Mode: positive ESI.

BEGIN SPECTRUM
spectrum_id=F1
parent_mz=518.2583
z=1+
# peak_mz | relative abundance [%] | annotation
201.1274 | 100 | C14H17O+
117.0699 | 69 | C9H9+
143.0856 | 62 | C11H11+
95.0492 | 43 | C6H7O+
183.1169 | 22 | C14H15+
131.0853 | 20 | C10H11+
159.1166 | 20 | C12H15+
157.1012 | 16 | C12H13+
155.0853 | 15 | C12H11+
121.0647 | 13 | C8H9O+
261.1483 | 13 | C16H21O3+
81.0701 | 12 | C6H9+
71.0495 | 10 | C4H7O+
105.0699 | 10 | C8H9+
129.0699 | 10 | C10H9+
147.0806 | 9 | C10H11O+
93.0698 | 8 | C7H9+
118.0778 | 8 | 
141.0701 | 7 | C11H9+
168.0931 | 7 | 
109.0648 | 7 | C7H9O+
79.0544 | 6 | C6H7+
135.0804 | 6 | C9H11O+
97.0648 | 6 | C6H9O+
91.0545 | 6 | C7H7+
67.0546 | 6 | C5H7+
321.1697 | 6 | C18H25O5+
83.0493 | 5 | C5H7O+
119.0857 | 5 | C9H11+
159.0808 | 4 | C11H11O+
END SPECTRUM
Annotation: Ion C24H40NO11+, likely [M+NH4]+ of C24H36O11; structure open. Estimated probability 0.96. Observed at 245 s.

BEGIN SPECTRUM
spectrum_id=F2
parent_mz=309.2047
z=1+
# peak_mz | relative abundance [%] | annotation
309.2033 | 100 | C18H29O4+ (precursor)
291.1955 | 24 | C18H27O3+ loss of H2O
273.1849 | 10 | C18H25O2+ loss of 2 H2O
93.0699 | 8 | C7H9+
81.0698 | 7 | C6H9+
107.0855 | 7 | C8H11+
95.0853 | 7 | C7H11+
133.1008 | 6 | C10H13+
99.0805 | 6 | C6H11O+
263.2000 | 5 | C17H27O2+ loss of CH2O2
119.0851 | 5 | C9H11+
123.0800 | 5 | C8H11O+
79.0544 | 5 | C6H7+
121.1010 | 5 | C9H13+
67.0544 | 5 | C5H7+
99.0438 | 5 | 
69.0702 | 4 | C5H9+
125.0959 | 4 | C8H13O+
137.0958 | 4 | C9H13O+
109.0646 | 4 | C7H9O+
55.0547 | 4 | C4H7+
109.1010 | 4 | C8H13+
153.0906 | 4 | C9H13O2+
111.0803 | 4 | C7H11O+
151.1119 | 4 | C10H15O+
179.1061 | 4 | C11H15O2+
165.0903 | 4 | C10H13O2+
167.1068 | 4 | C10H15O2+
105.0694 | 4 | C8H9+
135.0803 | 4 | C9H11O+
193.1219 | 4 | 
175.1118 | 4 | C12H15O+
245.1894 | 4 | C17H25O+ loss of CH2O2 + H2O
95.0490 | 4 | C6H7O+
71.0858 | 4 | 
147.1164 | 4 | C11H15+
END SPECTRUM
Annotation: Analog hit: FA 18:2;O3 | [M+H-2H2O]+ | delta +15.9949 | +O. (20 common, 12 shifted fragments) Ion formula C18H29O4+. The link is tentative. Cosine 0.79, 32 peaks. Observed at 254 s.

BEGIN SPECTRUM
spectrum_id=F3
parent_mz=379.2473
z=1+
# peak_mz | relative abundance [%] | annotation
209.1173 | 100 | C12H17O3+
183.1380 | 32 | C11H19O2+
379.2525 | 19 | 
125.0596 | 17 | C7H9O2+
97.0648 | 13 | C6H9O+
127.1120 | 13 | C8H15O+
191.1066 | 13 | C12H15O2+
361.2391 | 13 | 
149.0962 | 12 | C10H13O+
71.0496 | 12 | C4H7O+
163.1120 | 11 | C11H15O+
121.1013 | 11 | C9H13+
125.0963 | 10 | C8H13O+
93.0698 | 9 | C7H9+
81.0699 | 9 | C6H9+
107.0855 | 8 | C8H11+
99.0441 | 8 | C5H7O2+
147.1168 | 8 | C11H15+
123.0805 | 7 | C8H11O+
99.0805 | 7 | C6H11O+
165.1277 | 7 | C11H17O+
95.0856 | 6 | C7H11+
109.0648 | 6 | C7H9O+
69.0339 | 6 | C4H5O+
197.1171 | 6 | C11H17O3+
151.1115 | 6 | C10H15O+
69.0703 | 5 | C5H9+
145.1012 | 5 | C11H13+
155.1069 | 5 | C9H15O2+
179.1064 | 5 | C11H15O2+
119.0857 | 5 | C9H11+
73.0650 | 5 | C4H9O+
343.2256 | 5 | 
173.0963 | 5 | C12H13O+
199.1482 | 4 | C15H19+
109.1009 | 4 | C8H13+
END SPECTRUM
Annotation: Composition C22H35O5+; not identified further. Estimated probability 1.00. Observed at 250 s.

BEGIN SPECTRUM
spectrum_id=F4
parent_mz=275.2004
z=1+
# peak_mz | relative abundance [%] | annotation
275.2006 | 100 | C18H27O2+ (precursor)
133.1008 | 16 | C10H13+
159.1170 | 15 | C12H15+
119.0852 | 15 | C9H11+
147.1166 | 15 | C11H15+
93.0701 | 15 | C7H9+
257.1902 | 14 | C18H25O+ loss of H2O
177.1270 | 14 | C12H17O+ loss of C6H10O
95.0853 | 13 | C7H11+
105.0701 | 12 | C8H9+
81.0699 | 12 | C6H9+
107.0856 | 12 | C8H11+
189.1277 | 11 | C13H17O+ loss of C5H10O
131.0855 | 10 | C10H11+
175.1113 | 9 | C12H15O+
149.0962 | 9 | C10H13O+
173.1327 | 9 | C13H17+
161.0961 | 9 | C11H13O+
71.0859 | 9 | C5H11+
99.0806 | 8 | C6H11O+
91.0543 | 8 | C7H7+
67.0546 | 8 | C5H7+
145.1014 | 8 | C11H13+
135.1167 | 7 | C10H15+
123.0803 | 7 | C8H11O+
79.0543 | 7 | C6H7+
163.1117 | 7 | C11H15O+
239.1798 | 7 | C18H23+ loss of 2 H2O
201.1271 | 7 | C14H17O+ loss of C4H10O
117.0699 | 7 | C9H9+
69.0702 | 7 | C5H9+
109.1013 | 6 | C8H13+
161.1325 | 6 | C12H17+
111.0803 | 6 | C7H11O+
169.1010 | 6 | 
121.1012 | 6 | C9H13+
END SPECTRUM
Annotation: Composition C18H27O2+; not identified further. Class: Fatty Acyls. Estimated probability 1.00. Observed at 237 s.

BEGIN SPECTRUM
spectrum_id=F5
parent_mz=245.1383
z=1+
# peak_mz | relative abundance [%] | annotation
125.0961 | 100 | C8H13O+
97.1012 | 92 | C7H13+
189.1121 | 78 | C9H17O4+ loss of C3H4O
245.1379 | 68 | C12H21O5+ (precursor)
83.0857 | 26 | C6H11+
55.0547 | 22 | C4H7+
107.0856 | 20 | C8H11+
57.0340 | 16 | C3H5O+
171.1016 | 15 | C9H15O3+ loss of C3H6O2
67.0546 | 13 | C5H7+
135.0804 | 11 | C9H11O+
81.0701 | 9 | C6H9+
79.0544 | 8 | C6H7+
153.0911 | 7 | C9H13O2+ loss of C3H8O3
69.0338 | 6 | C4H5O+
143.1068 | 6 | 
93.0700 | 5 | C7H9+
227.1262 | 5 | 
109.1013 | 5 | C8H13+
69.0702 | 4 | C5H9+
END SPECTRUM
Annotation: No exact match. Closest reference: Diethyl 2-methyl-3-oxosuccinate, CCOC(=O)C(=O)C(C)C(=O)OCC ([M+H]+ 203.0914), shifted by +42.0470 (+C3H6). 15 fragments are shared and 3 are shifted. That gives C12H20O5 ([M+H]+). The scaffold is a hypothesis. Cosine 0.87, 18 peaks. Observed at 237 s.

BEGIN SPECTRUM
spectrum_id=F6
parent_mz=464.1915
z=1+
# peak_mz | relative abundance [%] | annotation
149.0598 | 100 | C9H9O2+
149.0234 | 47 | C8H5O3+
193.0860 | 19 | C11H13O3+
89.0598 | 18 | C4H9O2+
105.0335 | 12 | C7H5O+
END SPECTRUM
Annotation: Composition C23H30NO9+; not identified further. Class: Benzene and substituted derivatives. Estimated probability 1.00. Observed at 252 s.

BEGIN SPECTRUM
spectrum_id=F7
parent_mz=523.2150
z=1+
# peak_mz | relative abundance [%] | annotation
523.2141 | 100 | C24H36NaO11+ (precursor)
463.1938 | 80 | C22H32NaO9+ loss of C2H4O2
117.0699 | 72 | C9H9+
403.1730 | 37 | C20H28NaO7+
143.0855 | 34 | C11H11+
201.1276 | 28 | C14H17O+
131.0856 | 16 | C10H11+
343.1508 | 16 | C18H24NaO5+
159.1170 | 14 | C12H15+
283.1293 | 13 | 
183.1167 | 11 | C14H15+
95.0491 | 11 | C6H7O+
223.1097 | 10 | C14H16NaO+
155.0853 | 10 | C12H11+
157.1013 | 10 | C12H13+
93.0698 | 9 | C7H9+
105.0698 | 9 | C8H9+
71.0493 | 9 | C4H7O+
91.0543 | 8 | C7H7+
129.0699 | 8 | C10H9+
79.0543 | 8 | C6H7+
121.0646 | 7 | C8H9O+
123.0415 | 7 | C5H8NaO2+
141.0699 | 6 | C11H9+
109.0647 | 6 | C7H9O+
81.0699 | 6 | C6H9+
97.0650 | 5 | C6H9O+
83.0492 | 5 | C5H7O+
118.0779 | 4 | 
125.0961 | 4 | C8H13O+
133.1013 | 4 | C10H13+
168.0939 | 4 | 
85.0649 | 4 | C5H9O+
67.0546 | 4 | C5H7+
119.0862 | 4 | C9H11+
107.0856 | 4 | C8H11+
END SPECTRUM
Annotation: Ion C24H36NaO11+, likely [M+Na]+ of C24H36O11; structure open. Estimated probability 0.97. Observed at 245 s.

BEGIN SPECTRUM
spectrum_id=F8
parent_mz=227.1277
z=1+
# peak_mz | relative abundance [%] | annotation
227.1276 | 100 | C12H19O4+ (precursor)
125.0961 | 50 | C8H13O+
97.1012 | 37 | C7H13+
189.1122 | 29 | C9H17O4+ loss of C3H2
67.0546 | 14 | C5H7+
107.0855 | 14 | C8H11+
55.0547 | 14 | C4H7+
109.1012 | 11 | C8H13+
83.0858 | 10 | C6H11+
79.0545 | 8 | C6H7+
171.1014 | 7 | C9H15O3+ loss of C3H4O
135.0803 | 6 | C9H11O+ loss of C3H8O3
81.0701 | 6 | C6H9+
93.0699 | 6 | C7H9+
149.0234 | 5 | 
153.0908 | 5 | C9H13O2+ loss of C3H6O2
151.1114 | 4 | C10H15O+ loss of C2H4O3
143.1065 | 3 | C8H15O2+ loss of C4H4O2
69.0340 | 3 | C4H5O+
83.0492 | 3 | C5H7O+
69.0702 | 3 | C5H9+
209.1534 | 3 | 
111.0805 | 3 | C7H11O+
105.0332 | 3 | C7H5O+
117.0697 | 2 | C9H9+
END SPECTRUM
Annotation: Composition C12H19O4+; not identified further. Estimated probability 1.00. Observed at 237 s.

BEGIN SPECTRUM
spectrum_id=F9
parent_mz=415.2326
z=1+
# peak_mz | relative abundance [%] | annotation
125.0961 | 100 | C8H13O+
97.1012 | 89 | C7H13+
189.1121 | 67 | C9H17O4+
415.2331 | 35 | C21H35O8+ (precursor)
227.1277 | 27 | C12H19O4+
83.0857 | 25 | C6H11+
107.0856 | 22 | C8H11+
55.0548 | 19 | C4H7+
171.1016 | 11 | C9H15O3+
67.0546 | 9 | C5H7+
135.0805 | 9 | C9H11O+
81.0701 | 8 | C6H9+
69.0338 | 7 | C4H5O+
79.0545 | 7 | C6H7+
397.2218 | 7 | C21H33O7+ loss of H2O
153.0911 | 6 | C9H13O2+
143.1069 | 6 | C8H15O2+
93.0700 | 5 | C7H9+
69.0702 | 4 | C5H9+
END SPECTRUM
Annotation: Composition C21H35O8+; not identified further. Estimated probability 0.94. Observed at 237 s.

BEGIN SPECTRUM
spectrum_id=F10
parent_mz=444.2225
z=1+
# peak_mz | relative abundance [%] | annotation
149.0598 | 100 | C9H9O2+
163.0755 | 37 | C10H11O2+
59.0496 | 19 | C3H7O+
159.0654 | 19 | C7H11O4+
105.0335 | 14 | C7H5O+
193.0860 | 12 | C11H13O3+
145.0495 | 11 | C6H9O4+
89.0598 | 7 | C4H9O2+
101.0234 | 6 | C4H5O3+
247.1176 | 5 | C11H19O6+
351.1437 | 5 | C18H23O7+ loss of C3H11NO2
117.0909 | 4 | C6H13O2+
END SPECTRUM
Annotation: Ion C21H34NO9+, likely [M+NH4]+ of C21H30O9; structure open. Class: Benzene and substituted derivatives. Estimated probability 0.98. Observed at 248 s.

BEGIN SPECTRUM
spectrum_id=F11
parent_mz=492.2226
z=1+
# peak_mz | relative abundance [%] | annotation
149.0597 | 100 | C9H9O2+
149.0234 | 59 | C8H5O3+
193.0858 | 33 | C11H13O3+
89.0597 | 22 | C4H9O2+
105.0334 | 12 | C7H5O+
95.0856 | 5 | C7H11+
163.0281 | 5 | 
93.9076 | 4 | 
END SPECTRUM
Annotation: Ion C25H34NO9+, likely [M+NH4]+ of C25H30O9; structure open. Estimated probability 0.78. Observed at 251 s.

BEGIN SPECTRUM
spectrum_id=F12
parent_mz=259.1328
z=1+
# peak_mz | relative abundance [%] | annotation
259.1330 | 100 | C16H19O3+ (precursor)
117.0699 | 44 | C9H9+
131.0493 | 27 | C9H7O+
135.0440 | 20 | C8H7O2+
131.0853 | 14 | C10H11+
241.1235 | 12 | 
91.0542 | 11 | C7H7+
105.0698 | 9 | C8H9+
95.0856 | 9 | C7H11+
81.0700 | 8 | C6H9+
145.1011 | 8 | C11H13+
67.0546 | 8 | C5H7+
159.1171 | 7 | C12H15+
157.1012 | 7 | C12H13+
199.1482 | 7 | 
129.0700 | 6 | C10H9+
241.1953 | 6 | 
143.0858 | 6 | C11H11+
109.1013 | 5 | C8H13+
145.0648 | 5 | C10H9O+
107.0486 | 5 | C7H7O+
144.0571 | 5 | C10H8O+•
203.1275 | 5 | 
201.1640 | 4 | 
83.0859 | 4 | C6H11+
173.1324 | 4 | C13H17+ loss of C3H2O3
79.0546 | 4 | C6H7+
69.0703 | 4 | C5H9+
93.0698 | 4 | C7H9+
147.1167 | 4 | C11H15+
55.0548 | 4 | C4H7+
161.0958 | 4 | C11H13O+ loss of C5H6O2
95.0491 | 4 | C6H7O+
107.0853 | 4 | C8H11+
116.0619 | 4 | 
161.1331 | 4 | C12H17+ loss of C4H2O3
END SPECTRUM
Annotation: Composition C16H19O3+; not identified further. Estimated probability 1.00. Observed at 242 s.

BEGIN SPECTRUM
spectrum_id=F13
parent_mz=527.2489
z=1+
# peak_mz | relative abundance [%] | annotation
95.0492 | 100 | C6H7O+
227.1433 | 94 | C16H19O+
169.1012 | 80 | C13H13+
143.0855 | 67 | C11H11+
129.0700 | 42 | C10H9+
141.0699 | 37 | C11H9+
91.0543 | 29 | C7H7+
117.0699 | 29 | C9H9+
185.1324 | 27 | C14H17+
105.0700 | 26 | C8H9+
157.1014 | 24 | C12H13+
183.1172 | 23 | C14H15+
131.0854 | 20 | C10H11+
79.0544 | 20 | C6H7+
209.1324 | 20 | C16H17+
167.0859 | 19 | C13H11+
181.1019 | 17 | C14H13+
145.1009 | 16 | C11H13+
107.0857 | 15 | C8H11+
147.0806 | 15 | C10H11O+
67.0547 | 15 | C5H7+
119.0856 | 15 | C9H11+
121.0646 | 15 | C8H9O+
93.0699 | 14 | C7H9+
155.0857 | 14 | C12H11+
144.0933 | 13 | C11H12+•
128.0620 | 13 | C10H8+•
287.1644 | 13 | C18H23O3+
59.0497 | 11 | C3H7O+
81.0701 | 11 | C6H9+
154.0777 | 10 | C12H10+•
161.0963 | 10 | C11H13O+
71.0494 | 9 | C4H7O+
173.0959 | 9 | C12H13O+
109.0649 | 8 | C7H9O+
83.0496 | 8 | C5H7O+
END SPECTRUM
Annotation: Composition C26H39O11+; not identified further. Estimated probability 0.98. Observed at 256 s.

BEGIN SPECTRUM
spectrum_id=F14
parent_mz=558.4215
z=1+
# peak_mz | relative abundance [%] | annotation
59.0496 | 100 | C3H7O+
117.0910 | 43 | C6H13O2+
175.1329 | 16 | C9H19O3+
57.0340 | 6 | C3H5O+
233.1745 | 5 | C12H25O4+
END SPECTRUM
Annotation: [M+NH4]+ of C27H56O10: PPG (9), CC(O)COC(C)COC(C)COC(C)COC(C)COC(C)COC(C)COC(C)COC(C)CO. Class: Organooxygen compounds. Estimated probability 0.97. Observed at 254 s.
Structure candidates for C27H56O10 [M+NH4]+, most likely first: 0.97 PPG (9), CC(O)COC(C)COC(C)COC(C)COC(C)COC(C)COC(C)COC(C)COC(C)CO | 0.03 other

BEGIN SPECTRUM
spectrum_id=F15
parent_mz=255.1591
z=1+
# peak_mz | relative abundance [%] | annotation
195.1380 | 100 | C12H19O2+ loss of C2H4O2
109.1012 | 16 | C8H13+
139.0753 | 12 | C8H11O2+
151.1481 | 11 | C11H19+
149.1325 | 11 | C11H17+
57.0703 | 9 | C4H9+
255.1589 | 9 | C14H23O4+ (precursor)
167.1430 | 8 | C11H19O+ loss of C3H4O3
137.0960 | 7 | C9H13O+
95.0855 | 5 | C7H11+
191.1428 | 5 | C13H19O+ loss of CH2O2 + H2O
125.0961 | 5 | C8H13O+
193.1586 | 4 | C13H21O+ loss of CH2O3
135.0804 | 4 | C9H11O+
END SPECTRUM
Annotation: Composition C14H23O4+; not identified further. Estimated probability 0.99. Observed at 246 s.

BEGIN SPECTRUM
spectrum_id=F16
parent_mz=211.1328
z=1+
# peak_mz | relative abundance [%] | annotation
81.0337 | 100 | C5H5O+
193.1223 | 50 | C12H17O2+ loss of H2O
83.0857 | 43 | C6H11+
95.0492 | 37 | C6H7O+
83.0493 | 35 | C5H7O+
175.1118 | 27 | C12H15O+ loss of 2 H2O
157.1012 | 25 | C12H13+ loss of 3 H2O
81.0701 | 24 | C6H9+
211.1327 | 22 | C12H19O3+ (precursor)
91.0543 | 22 | C7H7+
147.1168 | 22 | C11H15+ loss of CH2O2 + H2O
105.0699 | 19 | C8H9+
119.0855 | 19 | C9H11+ loss of C3H8O3
67.0546 | 18 | C5H7+
79.0544 | 18 | C6H7+
133.1012 | 16 | C10H13+ loss of C2H6O3
111.0804 | 16 | C7H11O+
55.0547 | 15 | C4H7+
131.0855 | 14 | C10H11+ loss of C2H8O3
93.0699 | 13 | C7H9+
129.0698 | 12 | C10H9+ loss of C2H10O3
97.1012 | 11 | C7H13+
121.1011 | 9 | C9H13+ loss of C3H6O3
149.0961 | 9 | C10H13O+ loss of C2H6O2
107.0856 | 8 | C8H11+
95.0856 | 8 | C7H11+
69.0702 | 8 | C5H9+
107.0491 | 8 | C7H7O+
109.0648 | 7 | C7H9O+
69.0338 | 6 | C4H5O+
97.0284 | 5 | C5H5O2+
165.1272 | 5 | C11H17O+ loss of CH2O2
147.0805 | 5 | C10H11O+ loss of C2H8O2
57.0340 | 4 | C3H5O+
111.0441 | 4 | C6H7O2+
97.0649 | 4 | C6H9O+
END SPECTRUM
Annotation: Composition C12H19O3+; not identified further. Estimated probability 1.00. Observed at 242 s.

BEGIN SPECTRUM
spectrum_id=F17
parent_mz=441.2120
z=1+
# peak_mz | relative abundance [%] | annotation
117.0699 | 100 | C9H9+
143.0856 | 96 | C11H11+
95.0492 | 75 | C6H7O+
201.1274 | 63 | C14H17O+
131.0854 | 29 | C10H11+
183.1168 | 27 | C14H15+
159.1169 | 25 | C12H15+
155.0856 | 22 | C12H11+
121.0649 | 19 | C8H9O+
81.0701 | 18 | C6H9+
105.0699 | 16 | C8H9+
91.0543 | 15 | C7H7+
157.1012 | 15 | C12H13+
129.0700 | 14 | C10H9+
71.0496 | 12 | 
128.0625 | 11 | C10H8+•
79.0544 | 11 | C6H7+
119.0856 | 11 | C9H11+
93.0699 | 11 | C7H9+
168.0937 | 10 | C13H12+•
109.0647 | 10 | C7H9O+
67.0547 | 10 | C5H7+
147.0805 | 9 | C10H11O+
141.0697 | 9 | C11H9+
118.0777 | 8 | 
107.0858 | 8 | C8H11+
83.0492 | 7 | 
97.0649 | 6 | C6H9O+
145.1013 | 6 | C11H13+
261.1484 | 6 | 
115.0543 | 6 | C9H7+
125.0962 | 6 | 
173.0963 | 6 | C12H13O+
135.0804 | 5 | C9H11O+
159.0809 | 5 | C11H11O+
85.0650 | 5 | C5H9O+
END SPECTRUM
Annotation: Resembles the [M+H]+ spectrum of a known compound (C=CC1(C)CC(OC(=O)C(=C)C(O)CO)C(C(=C)C(=O)OC)C(O)C1C(=C)CO, m/z 411.2013); the precursor differs by +CH2O. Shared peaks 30, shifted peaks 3. That gives C22H32O9 ([M+H]+). The link is tentative. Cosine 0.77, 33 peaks. Observed at 244 s.

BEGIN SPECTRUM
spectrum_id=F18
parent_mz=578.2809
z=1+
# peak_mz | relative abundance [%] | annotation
201.1274 | 100 | C14H17O+
143.0855 | 91 | C11H11+
95.0492 | 70 | C6H7O+
159.1169 | 32 | C12H15+
183.1168 | 23 | C14H15+
261.1483 | 21 | C16H21O3+
117.0698 | 19 | C9H9+
131.0854 | 17 | C10H11+
155.0857 | 14 | C12H11+
81.0700 | 12 | C6H9+
157.1012 | 12 | C12H13+
147.0807 | 11 | C10H11O+
91.0542 | 10 | C7H7+
119.0855 | 9 | C9H11+
79.0544 | 8 | C6H7+
121.0646 | 8 | C8H9O+
321.1700 | 7 | C18H25O5+
381.1898 | 7 | C20H29O7+
141.0698 | 7 | C11H9+
129.0699 | 6 | C10H9+
83.0494 | 5 | C5H7O+
105.0700 | 5 | C8H9+
71.0495 | 4 | C4H7O+
219.1382 | 4 | C14H19O2+
93.0701 | 4 | C7H9+
133.0652 | 4 | C9H9O+
END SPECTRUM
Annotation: Ion C26H44NO13+, likely [M+NH4]+ of C26H40O13; structure open. Estimated probability 0.94. Observed at 246 s.

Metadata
Organism or sample type: Homo sapiens
Mass spectrometer: Q Exactive
Preparation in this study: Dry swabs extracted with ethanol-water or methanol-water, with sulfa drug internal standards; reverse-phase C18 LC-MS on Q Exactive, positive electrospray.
Time: day 16
Extract: ethanol-water (1:1)
Treatment: bacteriophage therapy with antibiotics
Material: skin swab
Clinical group: Staphylococcus aureus device infection
Method: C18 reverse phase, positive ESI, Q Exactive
Data set: Bacteriophage
Keywords: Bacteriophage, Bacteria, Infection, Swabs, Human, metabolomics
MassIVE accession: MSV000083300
